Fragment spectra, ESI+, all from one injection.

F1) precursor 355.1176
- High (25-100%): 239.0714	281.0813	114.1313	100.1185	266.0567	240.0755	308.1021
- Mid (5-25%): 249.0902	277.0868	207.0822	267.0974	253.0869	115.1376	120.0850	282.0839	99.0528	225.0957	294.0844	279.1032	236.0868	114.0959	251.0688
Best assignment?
Ion C20H19O6+, likely [M+H]+ of C20H18O6; structure open. Confidence 0.92. It comes off at 3.7 min.
Structure candidates for C20H18O6 [M+H]+, most likely first: 0.38 Viridiol, COC1C(O)c2coc3c2C(C)(c2ccc4c(c2C3=O)CCC4=O)C1O; 0.06 B-norviridiol lactone, COC1C(O)c2coc(=O)c3c2C(C)(c2ccc4c(c2-3)CCC4=O)C1O; 0.56 other
Fragment ions: m/z 281.0813 C17H13O4+ (loss of C3H6O2); m/z 279.1032 C18H15O3+ (loss of C2H4O3); m/z 277.0868 C18H13O3+ (loss of C2H6O3); m/z 266.0567 C16H10O4+•; m/z 253.0869 C16H13O3+; m/z 239.0714 C15H11O3+; m/z 207.0822 C15H11O+

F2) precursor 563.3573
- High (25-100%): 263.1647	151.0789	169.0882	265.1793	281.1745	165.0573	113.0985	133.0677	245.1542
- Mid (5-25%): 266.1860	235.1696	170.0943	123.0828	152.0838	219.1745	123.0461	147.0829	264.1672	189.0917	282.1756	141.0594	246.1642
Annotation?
Ion formula C32H51O8+; adduct and structure open. Confidence 0.95. It comes off at 5.7 min.
Fragment ions: m/z 281.1745 C16H25O4+; m/z 265.1793 C16H25O3+; m/z 263.1647 C16H23O3+; m/z 245.1542 C16H21O2+; m/z 235.1696 C15H23O2+; m/z 219.1745 C15H23O+; m/z 189.0917 C12H13O2+; m/z 169.0882 C9H13O3+

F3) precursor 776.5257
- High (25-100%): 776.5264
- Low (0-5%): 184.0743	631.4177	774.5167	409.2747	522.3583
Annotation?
Lipid: PC 36:7 (C44H74NO8P, [M+H]+). Sum composition; the individual chains are not resolved. It comes off at 6.0 min.
Fragment ions: m/z 776.5264 C44H75NO8P+ precursor; m/z 631.4177 C37H60O6P+; m/z 184.0743 C5H15NO4P+

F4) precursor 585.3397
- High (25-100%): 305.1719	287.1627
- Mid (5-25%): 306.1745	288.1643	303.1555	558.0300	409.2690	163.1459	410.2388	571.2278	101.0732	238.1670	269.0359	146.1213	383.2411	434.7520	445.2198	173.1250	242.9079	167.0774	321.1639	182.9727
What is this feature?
Ion formula C32H50NaO8+; adduct and structure open. This ion alone may not settle the call. Confidence 0.93. It comes off at 5.7 min.
Fragment ions: m/z 445.2198 C23H34NaO7+; m/z 383.2411 C19H36NaO6+; m/z 305.1719 C16H26NaO4+; m/z 287.1627 C16H24NaO3+

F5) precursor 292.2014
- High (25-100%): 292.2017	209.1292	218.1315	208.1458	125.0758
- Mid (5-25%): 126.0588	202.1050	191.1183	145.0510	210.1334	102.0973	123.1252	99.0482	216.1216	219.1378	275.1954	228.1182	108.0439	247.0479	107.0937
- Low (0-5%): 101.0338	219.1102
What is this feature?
Ion C16H26N3O2+, likely [M+H]+ of C16H25N3O2; structure open. Likely class: Organonitrogen compounds. Confidence 0.95. It comes off at 3.6 min.
Structure candidates for C16H25N3O2 [M+H]+, most likely first: 0.16 Cc1cc(NC(=O)C(C)(C)C)ncc1NC(=O)C(C)(C)C; 0.04 Cc1cnc(NC(=O)C(C)(C)C)cc1NC(=O)C(C)(C)C (in silico); 0.80 other
Fragment ions: m/z 292.2017 C16H26N3O2+ precursor; m/z 209.1292 C11H17N2O2+ (loss of C5H9N); m/z 208.1458 C11H18N3O+ (loss of C5H8O); m/z 191.1183 C11H15N2O+; m/z 108.0439 C6H6NO+

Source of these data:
Mass spectrometer: impact
Sample metadata: run type: blank
Project: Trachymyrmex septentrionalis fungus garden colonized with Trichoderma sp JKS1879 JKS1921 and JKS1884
Tags: Fungus garden, Trichoderma
